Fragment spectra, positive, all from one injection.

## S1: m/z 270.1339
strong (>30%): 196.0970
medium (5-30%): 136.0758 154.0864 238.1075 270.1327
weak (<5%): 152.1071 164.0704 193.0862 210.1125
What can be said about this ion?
The ion is C13H20NO5+. Estimated probability 1.00. Eluted at 5.3 min.
Peaks:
- 270.1327 precursor
- 238.1075 C12H16NO4+ loss of CH4O
- 210.1125 C11H16NO3+ loss of C2H4O2
- 196.0970 C10H14NO3+ loss of C3H6O2
- 154.0864 C8H12NO2+
- 136.0758 C8H10NO+

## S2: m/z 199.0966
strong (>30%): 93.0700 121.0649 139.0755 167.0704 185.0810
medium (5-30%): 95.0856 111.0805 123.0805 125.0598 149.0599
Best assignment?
C10H15O4+; most likely C10H14O4 as [M+H]+. No structure assigned. Estimated probability 0.95. Eluted at 5.3 min.
Peaks:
- 185.0810 C9H13O4+ loss of CH2
- 167.0704 C9H11O3+ loss of CH4O
- 149.0599 C9H9O2+ loss of CH6O2
- 139.0755 C8H11O2+ loss of C2H4O2
- 125.0598 C7H9O2+ loss of C3H6O2
- 123.0805 C8H11O+ loss of C2H4O3
- 121.0649 C8H9O+ loss of C2H6O3
- 111.0805 C7H11O+ loss of C3H4O3
- 95.0856 C7H11+
- 93.0700 C7H9+

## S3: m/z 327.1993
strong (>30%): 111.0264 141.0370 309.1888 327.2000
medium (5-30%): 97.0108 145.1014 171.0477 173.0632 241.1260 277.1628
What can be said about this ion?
The ion is C18H31O3S+. Estimated probability 0.97. Eluted at 5.4 min.
Peaks:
- 327.2000 precursor
- 309.1888 C18H29O2S+ loss of H2O
- 277.1628 C17H25OS+ loss of CH6O2
- 241.1260 C13H21O2S+ loss of C5H10O
- 173.0632 C8H13O2S+
- 171.0477 C8H11O2S+
- 145.1014 C11H13+
- 141.0370 C7H9OS+
- 111.0264 C6H7S+
- 97.0108 C5H5S+

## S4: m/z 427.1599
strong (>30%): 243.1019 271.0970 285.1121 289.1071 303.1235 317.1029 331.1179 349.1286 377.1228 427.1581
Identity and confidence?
C20H27O10+; most likely C20H26O10 as [M+H]+. No structure assigned. Estimated probability 0.93. Eluted at 5.4 min.
Peaks:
- 427.1581 precursor
- 377.1228 C19H21O8+ loss of CH6O2
- 349.1286 C18H21O7+ loss of C2H6O3
- 331.1179 C18H19O6+ loss of C2H8O4
- 317.1029 C17H17O6+
- 303.1235 C17H19O5+
- 289.1071 C16H17O5+
- 285.1121 C17H17O4+
- 243.1019 C15H15O3+

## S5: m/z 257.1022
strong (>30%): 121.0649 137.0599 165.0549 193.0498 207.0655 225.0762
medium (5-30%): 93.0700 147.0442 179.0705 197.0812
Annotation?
C12H17O6+; most likely C12H16O6 as [M+H]+. No structure assigned. Estimated probability 0.99. Eluted at 5.6 min.
Peaks:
- 225.0762 C11H13O5+ loss of CH4O
- 207.0655 C11H11O4+ loss of CH6O2
- 197.0812 C10H13O4+ loss of C2H4O2
- 193.0498 C10H9O4+ loss of C2H8O2
- 179.0705 C10H11O3+ loss of C2H6O3
- 165.0549 C9H9O3+ loss of C3H8O3
- 147.0442 C9H7O2+
- 137.0599 C8H9O2+
- 121.0649 C8H9O+
- 93.0700 C7H9+

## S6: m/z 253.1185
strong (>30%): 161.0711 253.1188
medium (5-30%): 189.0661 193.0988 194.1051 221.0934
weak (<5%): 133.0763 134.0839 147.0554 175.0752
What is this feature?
C12H17N2O4+; most likely C12H16N2O4 as [M+H]+. No structure assigned. Estimated probability 0.99. Eluted at 5.7 min.
Possible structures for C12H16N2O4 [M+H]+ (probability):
- methyl 3-[5-(3-methoxy-3-oxopropyl)pyrazin-2-yl]propanoate, COC(=O)CCc1cnc(CCC(=O)OC)cn1, p=0.11
- other, p=0.89
Peaks:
- 253.1188 precursor
- 194.1051 C10H14N2O2+•
- 189.0661 C10H9N2O2+ loss of C2H8O2
- 175.0752 C11H11O2+ loss of CH6N2O2
- 161.0711 C9H9N2O+ loss of C3H8O3
- 147.0554 C8H7N2O+
- 133.0763 C8H9N2+

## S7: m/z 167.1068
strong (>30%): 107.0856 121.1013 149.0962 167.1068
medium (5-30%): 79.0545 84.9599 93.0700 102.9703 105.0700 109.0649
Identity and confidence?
The ion is C10H15O2+. Estimated probability 1.00. Eluted at 5.9 min.
Peaks:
- 167.1068 precursor
- 149.0962 C10H13O+ loss of H2O
- 121.1013 C9H13+ loss of CH2O2
- 109.0649 C7H9O+ loss of C3H6O
- 107.0856 C8H11+ loss of C2H4O2
- 105.0700 C8H9+ loss of C2H6O2
- 93.0700 C7H9+ loss of C3H6O2
- 79.0545 C6H7+ loss of C4H8O2

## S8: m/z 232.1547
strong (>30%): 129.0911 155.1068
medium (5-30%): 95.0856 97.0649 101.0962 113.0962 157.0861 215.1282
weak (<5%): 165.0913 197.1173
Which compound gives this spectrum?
The ion is C11H22NO4+. Estimated probability 1.00. Eluted at 5.9 min.
Peaks:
- 215.1282 C11H19O4+ loss of NH3
- 197.1173 C11H17O3+ loss of H2O + NH3
- 157.0861 C8H13O3+ loss of C3H9NO
- 155.1068 C9H15O2+ loss of C2H7NO2
- 129.0911 C7H13O2+
- 113.0962 C7H13O+
- 101.0962 C6H13O+
- 97.0649 C6H9O+
- 95.0856 C7H11+

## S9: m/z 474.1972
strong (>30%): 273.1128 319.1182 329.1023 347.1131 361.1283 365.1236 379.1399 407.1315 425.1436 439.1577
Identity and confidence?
C21H32NO11+; most likely C21H28O11 as [M+NH4]+. No structure assigned. Estimated probability 0.92. Eluted at 6.2 min.
Peaks:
- 425.1436 C20H25O10+ loss of CH7NO
- 379.1399 C19H23O8+ loss of C2H9NO3
- 365.1236 C18H21O8+
- 361.1283 C19H21O7+
- 347.1131 C18H19O7+
- 329.1023 C18H17O6+

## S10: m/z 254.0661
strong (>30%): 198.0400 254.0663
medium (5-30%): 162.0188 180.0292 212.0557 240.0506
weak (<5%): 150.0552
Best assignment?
C11H12NO6+; most likely C11H11NO6 as [M+H]+. No structure assigned. Estimated probability 0.96. Eluted at 6.2 min.
Possible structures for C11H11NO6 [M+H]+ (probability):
- trimethyl pyridine-2,4,6-tricarboxylate, COC(=O)c1cc(C(=O)OC)nc(C(=O)OC)c1, p=0.42
- 2-[2,6-bis(methoxycarbonyl)-4-pyridinyl]acetic acid, COC(=O)c1cc(CC(=O)O)cc(C(=O)OC)n1, p=0.04
- dimethyl 4-acetyloxypyridine-2,6-dicarboxylate, COC(=O)c1cc(OC(C)=O)cc(C(=O)OC)n1, p=0.04
- other, p=0.50
Peaks:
- 254.0663 precursor
- 240.0506 C10H10NO6+ loss of CH2
- 212.0557 C9H10NO5+ loss of C2H2O
- 198.0400 C8H8NO5+ loss of C3H4O
- 180.0292 C8H6NO4+ loss of C3H6O2

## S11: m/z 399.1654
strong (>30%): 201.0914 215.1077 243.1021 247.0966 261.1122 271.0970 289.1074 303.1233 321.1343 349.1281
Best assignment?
C19H27O9+; most likely C19H26O9 as [M+H]+. No structure assigned. Estimated probability 0.96. Eluted at 6.4 min.
Peaks:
- 349.1281 C18H21O7+ loss of CH6O2
- 321.1343 C17H21O6+ loss of C2H6O3
- 303.1233 C17H19O5+ loss of C2H8O4
- 289.1074 C16H17O5+
- 271.0970 C16H15O4+
- 261.1122 C15H17O4+
- 247.0966 C14H15O4+
- 215.1077 C14H15O2+
- 201.0914 C13H13O2+

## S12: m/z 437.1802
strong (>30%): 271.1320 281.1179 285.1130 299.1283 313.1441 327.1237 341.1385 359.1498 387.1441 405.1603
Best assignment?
The ion is C22H29O9+. Estimated probability 0.97. Eluted at 6.6 min.
Peaks:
- 387.1441 C21H23O7+ loss of CH6O2
- 359.1498 C20H23O6+ loss of C2H6O3
- 341.1385 C20H21O5+ loss of C2H8O4
- 327.1237 C19H19O5+
- 313.1441 C19H21O4+
- 299.1283 C18H19O4+
- 285.1130 C17H17O4+

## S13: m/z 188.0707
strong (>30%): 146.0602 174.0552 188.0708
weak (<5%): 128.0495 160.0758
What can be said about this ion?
The ion is C11H10NO2+. Estimated probability 1.00. Eluted at 6.6 min.
Peaks:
- 188.0708 precursor
- 174.0552 C10H8NO2+ loss of CH2
- 160.0758 C10H10NO+ loss of CO
- 146.0602 C9H8NO+ loss of C2H2O
- 128.0495 C9H6N+ loss of C2H4O2

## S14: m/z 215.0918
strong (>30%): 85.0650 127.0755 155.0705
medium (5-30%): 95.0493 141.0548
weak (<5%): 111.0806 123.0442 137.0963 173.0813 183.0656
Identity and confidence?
The ion is C10H15O5+. Estimated probability 1.00. Eluted at 6.8 min.
Peaks:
- 183.0656 C9H11O4+ loss of CH4O
- 173.0813 C8H13O4+ loss of C2H2O
- 155.0705 C8H11O3+ loss of C2H4O2
- 141.0548 C7H9O3+ loss of C3H6O2
- 137.0963 C9H13O+ loss of CH2O4
- 127.0755 C7H11O2+ loss of C3H4O3
- 111.0806 C7H11O+
- 95.0493 C6H7O+
- 85.0650 C5H9O+

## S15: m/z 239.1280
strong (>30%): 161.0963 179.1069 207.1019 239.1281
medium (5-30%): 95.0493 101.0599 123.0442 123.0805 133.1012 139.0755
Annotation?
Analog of Methyl jasmonate (CCC=CCC1C(=O)CCC1CC(=O)OC); mass difference +13.9793, +O -H2. (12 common, 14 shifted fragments) Ion C13H19O4+, neutral C13H18O4. The formula is firmer than the structure. Eluted at 7.0 min.
Peaks:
- 239.1281 precursor
- 207.1019 C12H15O3+ loss of CH4O
- 179.1069 C11H15O2+ loss of C2H4O2
- 161.0963 C11H13O+ loss of C2H6O3
- 133.1012 C10H13+
- 123.0805 C8H11O+
- 123.0442 C7H7O2+
- 95.0493 C6H7O+

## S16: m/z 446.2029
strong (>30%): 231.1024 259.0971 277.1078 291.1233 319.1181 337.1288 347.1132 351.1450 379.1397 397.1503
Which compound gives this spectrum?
C20H32NO10+; most likely C20H28O10 as [M+NH4]+. No structure assigned. Estimated probability 0.96. Eluted at 7.1 min.
Peaks:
- 397.1503 C19H25O9+ loss of CH7NO
- 379.1397 C19H23O8+ loss of CH9NO2
- 351.1450 C18H23O7+ loss of C2H9NO3
- 347.1132 C18H19O7+ loss of C2H13NO3
- 337.1288 C17H21O7+
- 319.1181 C17H19O6+
- 231.1024 C14H15O3+

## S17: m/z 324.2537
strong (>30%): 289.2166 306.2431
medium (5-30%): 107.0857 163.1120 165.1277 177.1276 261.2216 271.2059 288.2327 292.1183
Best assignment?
The ion is C19H34NO3+. Estimated probability 1.00. Eluted at 7.7 min.
Peaks:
- 306.2431 C19H32NO2+ loss of H2O
- 289.2166 C19H29O2+ loss of H2O + NH3
- 288.2327 C19H30NO+ loss of 2 H2O
- 271.2059 C19H27O+ loss of 2 H2O + NH3
- 261.2216 C18H29O+ loss of CH5NO2
- 177.1276 C12H17O+
- 165.1277 C11H17O+
- 163.1120 C11H15O+
- 107.0857 C8H11+

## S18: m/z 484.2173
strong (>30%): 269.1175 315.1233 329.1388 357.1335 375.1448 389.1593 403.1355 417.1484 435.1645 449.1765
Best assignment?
C23H34NO10+; most likely C23H30O10 as [M+NH4]+. No structure assigned. Estimated probability 0.95. Eluted at 7.8 min.
Peaks:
- 435.1645 C22H27O9+ loss of CH7NO
- 389.1593 C21H25O7+ loss of C2H9NO3
- 375.1448 C20H23O7+
- 357.1335 C20H21O6+

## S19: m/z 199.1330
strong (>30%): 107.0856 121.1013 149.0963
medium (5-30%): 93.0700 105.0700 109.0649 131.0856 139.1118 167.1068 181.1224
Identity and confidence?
C11H19O3+; most likely C11H18O3 as [M+H]+. No structure assigned. Estimated probability 0.86. Eluted at 7.8 min.
Peaks:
- 181.1224 C11H17O2+ loss of H2O
- 167.1068 C10H15O2+ loss of CH4O
- 149.0963 C10H13O+ loss of CH6O2
- 139.1118 C9H15O+ loss of C2H4O2
- 131.0856 C10H11+ loss of CH8O3
- 121.1013 C9H13+ loss of C2H6O3
- 109.0649 C7H9O+ loss of C4H10O2
- 107.0856 C8H11+ loss of C3H8O3
- 105.0700 C8H9+ loss of C3H10O3
- 93.0700 C7H9+

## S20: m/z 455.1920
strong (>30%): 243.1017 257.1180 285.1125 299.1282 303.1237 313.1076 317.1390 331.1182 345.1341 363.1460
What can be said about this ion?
The ion is C22H31O10+. Estimated probability 0.94. Eluted at 7.8 min.
Peaks:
- 345.1341 C19H21O6+
- 317.1390 C18H21O5+
- 303.1237 C17H19O5+
- 257.1180 C16H17O3+
- 243.1017 C15H15O3+

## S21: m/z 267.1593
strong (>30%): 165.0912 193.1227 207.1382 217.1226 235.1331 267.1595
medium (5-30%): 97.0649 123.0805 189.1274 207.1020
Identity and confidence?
Level 3: related to the [M+H]+ ion of Methyl jasmonate, CCC=CCC1C(=O)CCC1CC(=O)OC, with +C2H2O (+42.0106 Da). (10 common, 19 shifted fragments) Likely C15H22O4, observed as [M+H]+. Treat the relationship as a lead only. Eluted at 7.9 min.
Peaks:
- 267.1595 precursor
- 235.1331 C14H19O3+ loss of CH4O
- 217.1226 C14H17O2+ loss of CH6O2
- 207.1382 C13H19O2+ loss of C2H4O2
- 207.1020 C12H15O3+ loss of C3H8O
- 193.1227 C12H17O2+ loss of C3H6O2
- 189.1274 C13H17O+ loss of C2H6O3
- 165.0912 C10H13O2+
- 123.0805 C8H11O+
- 97.0649 C6H9O+

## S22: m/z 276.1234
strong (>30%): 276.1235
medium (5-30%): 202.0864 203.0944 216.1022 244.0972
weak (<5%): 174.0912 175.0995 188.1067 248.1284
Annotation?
The ion is C15H18NO4+. Estimated probability 0.99. Eluted at 8.9 min.
Possible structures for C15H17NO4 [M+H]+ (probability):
- COC(=O)CN1C=COC(C2=CC=CC(=O)C2(C)C)=C1, p=0.28
- other, p=0.72
Peaks:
- 276.1235 precursor
- 244.0972 C14H14NO3+ loss of CH4O
- 216.1022 C13H14NO2+ loss of C2H4O2
- 203.0944 C12H13NO2+•
- 202.0864 C12H12NO2+ loss of C3H6O2
- 188.1067 C12H14NO+ loss of C3H4O3
- 175.0995 C11H13NO+•
- 174.0912 C11H12NO+

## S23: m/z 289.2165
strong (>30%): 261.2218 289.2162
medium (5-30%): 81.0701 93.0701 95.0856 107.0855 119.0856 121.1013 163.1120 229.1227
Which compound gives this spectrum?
The ion is C19H29O2+. Estimated probability 1.00. Eluted at 8.9 min.
Peaks:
- 289.2162 precursor
- 261.2218 C18H29O+ loss of CO
- 163.1120 C11H15O+
- 121.1013 C9H13+
- 119.0856 C9H11+
- 107.0855 C8H11+
- 95.0856 C7H11+
- 93.0701 C7H9+
- 81.0701 C6H9+

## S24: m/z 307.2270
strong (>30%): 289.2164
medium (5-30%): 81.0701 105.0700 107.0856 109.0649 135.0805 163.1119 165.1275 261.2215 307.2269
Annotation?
The ion is C19H31O3+. Estimated probability 1.00. Eluted at 9.0 min.
Peaks:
- 307.2269 precursor
- 289.2164 C19H29O2+ loss of H2O
- 261.2215 C18H29O+ loss of CH2O2
- 165.1275 C11H17O+
- 163.1119 C11H15O+
- 135.0805 C9H11O+
- 109.0649 C7H9O+
- 107.0856 C8H11+
- 105.0700 C8H9+
- 81.0701 C6H9+

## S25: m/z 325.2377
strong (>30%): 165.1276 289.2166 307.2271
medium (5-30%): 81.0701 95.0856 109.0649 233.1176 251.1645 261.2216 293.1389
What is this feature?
C19H33O4+; most likely C19H32O4 as [M+H]+. No structure assigned. Estimated probability 0.93. Eluted at 9.0 min.
Peaks:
- 307.2271 C19H31O3+ loss of H2O
- 289.2166 C19H29O2+ loss of 2 H2O
- 261.2216 C18H29O+ loss of CH2O2 + H2O
- 251.1645 C15H23O3+ loss of C4H10O
- 165.1276 C11H17O+
- 109.0649 C7H9O+
- 95.0856 C7H11+
- 81.0701 C6H9+

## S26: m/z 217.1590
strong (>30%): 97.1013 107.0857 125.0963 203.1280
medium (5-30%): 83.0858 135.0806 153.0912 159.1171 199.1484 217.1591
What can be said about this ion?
The ion is C15H21O+. Estimated probability 1.00. Eluted at 9.3 min.
Peaks:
- 217.1591 precursor
- 199.1484 C15H19+ loss of H2O
- 159.1171 C12H15+ loss of C3H6O
- 135.0806 C9H11O+ loss of C6H10
- 125.0963 C8H13O+ loss of C7H8
- 107.0857 C8H11+
- 97.1013 C7H13+
- 83.0858 C6H11+

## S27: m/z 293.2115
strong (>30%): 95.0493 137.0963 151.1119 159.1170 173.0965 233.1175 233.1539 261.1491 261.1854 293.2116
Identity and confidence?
The ion is C18H29O3+. Estimated probability 0.99. Eluted at 9.4 min.
Peaks:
- 293.2116 precursor
- 261.1854 C17H25O2+ loss of CH4O
- 233.1539 C15H21O2+ loss of C3H8O
- 159.1170 C12H15+
- 151.1119 C10H15O+
- 137.0963 C9H13O+
- 95.0493 C6H7O+

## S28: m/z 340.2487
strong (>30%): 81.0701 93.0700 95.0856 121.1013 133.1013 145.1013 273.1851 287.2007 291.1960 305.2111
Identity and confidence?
The ion is C19H34NO4+. Estimated probability 1.00. Eluted at 9.5 min.
Peaks:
- 305.2111 C19H29O3+ loss of H2O + NH3
- 291.1960 C18H27O3+ loss of CH7NO
- 287.2007 C19H27O2+ loss of 2 H2O + NH3
- 273.1851 C18H25O2+ loss of CH9NO2
- 145.1013 C11H13+
- 133.1013 C10H13+
- 121.1013 C9H13+
- 95.0856 C7H11+
- 93.0700 C7H9+
- 81.0701 C6H9+

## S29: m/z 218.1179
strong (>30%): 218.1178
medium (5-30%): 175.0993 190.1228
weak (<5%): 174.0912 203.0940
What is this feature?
The ion is C13H16NO2+. Estimated probability 0.99. Eluted at 9.5 min.
Peaks:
- 218.1178 precursor
- 203.0940 C12H13NO2+•
- 190.1228 C12H16NO+ loss of CO
- 175.0993 C11H13NO+•
- 174.0912 C11H12NO+ loss of C2H4O

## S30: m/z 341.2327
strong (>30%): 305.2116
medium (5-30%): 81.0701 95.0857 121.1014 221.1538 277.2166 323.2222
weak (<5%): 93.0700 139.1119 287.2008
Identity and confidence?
The ion is C19H33O5+. Estimated probability 0.98. Eluted at 9.6 min.
Peaks:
- 323.2222 C19H31O4+ loss of H2O
- 305.2116 C19H29O3+ loss of 2 H2O
- 277.2166 C18H29O2+ loss of CH2O2 + H2O
- 221.1538 C14H21O2+
- 121.1014 C9H13+
- 95.0857 C7H11+
- 93.0700 C7H9+
- 81.0701 C6H9+

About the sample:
Source given for the study: environmental samples
Mass spectrometer: Q Exactive
Material: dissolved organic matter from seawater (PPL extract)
Extract: solid phase extraction (PPL), methanol
Setting: Station M
Method: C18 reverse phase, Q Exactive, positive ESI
Project: Lab ETNP 2017 and 2018
